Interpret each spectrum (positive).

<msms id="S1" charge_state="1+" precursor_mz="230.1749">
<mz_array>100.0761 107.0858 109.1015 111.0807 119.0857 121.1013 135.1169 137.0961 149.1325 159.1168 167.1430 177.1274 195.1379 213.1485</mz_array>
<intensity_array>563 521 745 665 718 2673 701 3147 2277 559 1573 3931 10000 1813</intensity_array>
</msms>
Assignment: Composition C12H24NO3+; not identified further. Likely class: Lactones. Retention 6.9 min.
Peak assignments: 107.0858 = C8H11+ (C4H13NO3 lost); 109.1015 = C8H13+ (C4H11NO3 lost); 111.0807 = C7H11O+ (C5H13NO2 lost); 119.0857 = C9H11+ (C3H13NO3 lost); 135.1169 = C10H15+ (C2H9NO3 lost); 137.0961 = C9H13O+ (C3H11NO2 lost); 149.1325 = C11H17+ (CH7NO3 lost); 159.1168 = C12H15+ (H9NO3 lost); 167.1430 = C11H19O+ (CH5NO2 lost); 177.1274 = C12H17O+ (2 H2O + NH3 lost); 195.1379 = C12H19O2+ (H2O + NH3 lost); 213.1485 = C12H21O3+ (NH3 lost)

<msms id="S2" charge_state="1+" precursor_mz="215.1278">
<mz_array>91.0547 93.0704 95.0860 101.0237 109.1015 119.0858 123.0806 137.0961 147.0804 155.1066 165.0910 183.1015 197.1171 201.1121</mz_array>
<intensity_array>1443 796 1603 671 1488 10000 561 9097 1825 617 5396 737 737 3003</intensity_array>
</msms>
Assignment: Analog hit: 10-Methoxy-10-oxodecanoic acid | COC(=O)CCCCCCCCC(=O)O | [M+H]+ | delta -2.0157 | -H2. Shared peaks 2, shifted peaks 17. That gives C11H18O4 ([M+H]+). The scaffold is a hypothesis. Retention 6.8 min.
Peak assignments: 91.0547 = C7H7+ (C4H12O4 lost); 93.0704 = C7H9+ (C4H10O4 lost); 95.0860 = C7H11+ (C4H8O4 lost); 109.1015 = C8H13+ (C3H6O4 lost); 119.0858 = C9H11+ (C2H8O4 lost); 137.0961 = C9H13O+ (C2H6O3 lost); 147.0804 = C10H11O+ (CH8O3 lost); 165.0910 = C10H13O2+ (CH6O2 lost); 183.1015 = C10H15O3+ (CH4O lost); 201.1121 = C10H17O4+ (CH2 lost)

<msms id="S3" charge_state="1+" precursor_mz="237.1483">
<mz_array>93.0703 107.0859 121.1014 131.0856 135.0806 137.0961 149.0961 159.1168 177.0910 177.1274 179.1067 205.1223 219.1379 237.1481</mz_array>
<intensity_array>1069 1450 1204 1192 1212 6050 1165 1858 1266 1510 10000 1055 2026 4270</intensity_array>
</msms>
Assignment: Level 3: related to the [M+H-2H2O]+ ion of Dihydroartemisinin, CC1CCC2C(C)C(O)OC3OC4(C)CCC1C32OO4, with -C (-12.0000 Da). 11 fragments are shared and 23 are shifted. That gives C14H21O3+. The scaffold is a hypothesis. Retention 7.1 min.
Peak assignments: 93.0703 = C7H9+ (C7H12O3 lost); 107.0859 = C8H11+ (C6H10O3 lost); 137.0961 = C9H13O+ (C5H8O2 lost); 149.0961 = C10H13O+ (C4H8O2 lost); 159.1168 = C12H15+ (C2H6O3 lost); 177.1274 = C12H17O+ (C2H4O2 lost); 179.1067 = C11H15O2+ (C3H6O lost); 219.1379 = C14H19O2+ (H2O lost); 237.1481 = C14H21O3+ (precursor)

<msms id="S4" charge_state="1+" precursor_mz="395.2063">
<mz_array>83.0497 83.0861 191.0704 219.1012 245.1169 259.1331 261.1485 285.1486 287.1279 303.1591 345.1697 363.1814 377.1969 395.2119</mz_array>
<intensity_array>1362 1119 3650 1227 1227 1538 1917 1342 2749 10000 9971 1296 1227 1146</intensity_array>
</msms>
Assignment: Ion C21H31O7+, likely [M+H]+ of C21H30O7; structure open. Retention 6.8 min.
Peak assignments: 83.0497 = C5H7O+; 83.0861 = C6H11+; 191.0704 = C11H11O3+; 219.1012 = C13H15O3+ (C8H16O4 lost); 245.1169 = C15H17O3+ (C6H14O4 lost); 259.1331 = C16H19O3+ (C5H12O4 lost); 261.1485 = C16H21O3+ (C5H10O4 lost); 285.1486 = C18H21O3+ (C3H10O4 lost); 303.1591 = C18H23O4+ (C3H8O3 lost); 345.1697 = C20H25O5+ (CH6O2 lost); 363.1814 = C20H27O6+ (CH4O lost); 377.1969 = C21H29O6+ (H2O lost)

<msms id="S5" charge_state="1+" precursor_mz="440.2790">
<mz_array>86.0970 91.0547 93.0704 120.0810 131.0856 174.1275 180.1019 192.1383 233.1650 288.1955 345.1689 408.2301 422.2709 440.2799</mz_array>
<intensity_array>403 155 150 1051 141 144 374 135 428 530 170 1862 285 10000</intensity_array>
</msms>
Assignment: C27H38NO4+ fits the precursor and fragments; [M+H]+ of C27H37NO4. Structure not assigned. Retention 7.0 min.
Peak assignments: 86.0970 = C5H12N+; 91.0547 = C7H7+; 93.0704 = C7H9+; 120.0810 = C8H10N+; 174.1275 = C12H16N+; 180.1019 = C10H14NO2+; 192.1383 = C12H18NO+; 288.1955 = C18H26NO2+ (C9H12O2 lost); 408.2301 = C26H32O4+•; 422.2709 = C27H36NO3+ (H2O lost); 440.2799 = C27H38NO4+ (precursor)

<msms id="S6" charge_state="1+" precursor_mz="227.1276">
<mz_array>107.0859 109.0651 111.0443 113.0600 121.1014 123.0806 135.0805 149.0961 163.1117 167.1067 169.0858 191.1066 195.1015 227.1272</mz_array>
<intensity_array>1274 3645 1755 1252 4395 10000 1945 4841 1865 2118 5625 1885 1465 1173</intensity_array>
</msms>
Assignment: Composition C12H19O4+; not identified further. Retention 7.0 min.
Peak assignments: 107.0859 = C8H11+ (C4H8O4 lost); 109.0651 = C7H9O+ (C5H10O3 lost); 111.0443 = C6H7O2+ (C6H12O2 lost); 113.0600 = C6H9O2+ (C6H10O2 lost); 149.0961 = C10H13O+ (C2H6O3 lost); 163.1117 = C11H15O+ (CH2O2 + H2O lost); 167.1067 = C10H15O2+ (C2H4O2 lost); 169.0858 = C9H13O3+ (C3H6O lost); 191.1066 = C12H15O2+ (2 H2O lost); 195.1015 = C11H15O3+ (CH4O lost); 227.1272 = C12H19O4+ (precursor)

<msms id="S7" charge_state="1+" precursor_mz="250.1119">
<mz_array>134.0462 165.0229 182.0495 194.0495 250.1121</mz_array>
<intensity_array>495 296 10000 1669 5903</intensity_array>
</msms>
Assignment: Composition C11H16N5S+; not identified further. Retention 7.1 min.
Peak assignments: 134.0462 = C5H4N5+ (C6H12S lost); 182.0495 = C6H8N5S+ (C5H8 lost); 194.0495 = C7H8N5S+ (C4H8 lost); 250.1121 = C11H16N5S+ (precursor)

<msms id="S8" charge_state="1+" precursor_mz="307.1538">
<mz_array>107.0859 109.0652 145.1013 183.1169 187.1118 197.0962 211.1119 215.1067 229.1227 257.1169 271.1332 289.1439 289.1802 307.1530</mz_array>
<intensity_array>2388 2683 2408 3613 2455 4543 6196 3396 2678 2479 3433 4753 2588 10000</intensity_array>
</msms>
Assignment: Composition C17H23O5+; not identified further. Retention 6.8 min.
Peak assignments: 107.0859 = C8H11+; 109.0652 = C7H9O+ (C10H14O4 lost); 183.1169 = C14H15+ (C3H8O5 lost); 187.1118 = C13H15O+ (C4H8O4 lost); 197.0962 = C14H13O+ (C3H10O4 lost); 211.1119 = C15H15O+ (C2H8O4 lost); 215.1067 = C14H15O2+ (C3H8O3 lost); 229.1227 = C15H17O2+ (C2H6O3 lost); 257.1169 = C16H17O3+ (CH6O2 lost); 271.1332 = C17H19O3+ (2 H2O lost); 289.1439 = C17H21O4+ (H2O lost); 307.1530 = C17H23O5+ (precursor)

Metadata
Source given for the study: environmental samples
Mass spectrometer: Q Exactive
Preparation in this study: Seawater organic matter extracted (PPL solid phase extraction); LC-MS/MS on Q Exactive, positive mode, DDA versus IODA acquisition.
Sample: material: seawater dissolved organic matter; method: DDA acquisition, positive mode
Dataset: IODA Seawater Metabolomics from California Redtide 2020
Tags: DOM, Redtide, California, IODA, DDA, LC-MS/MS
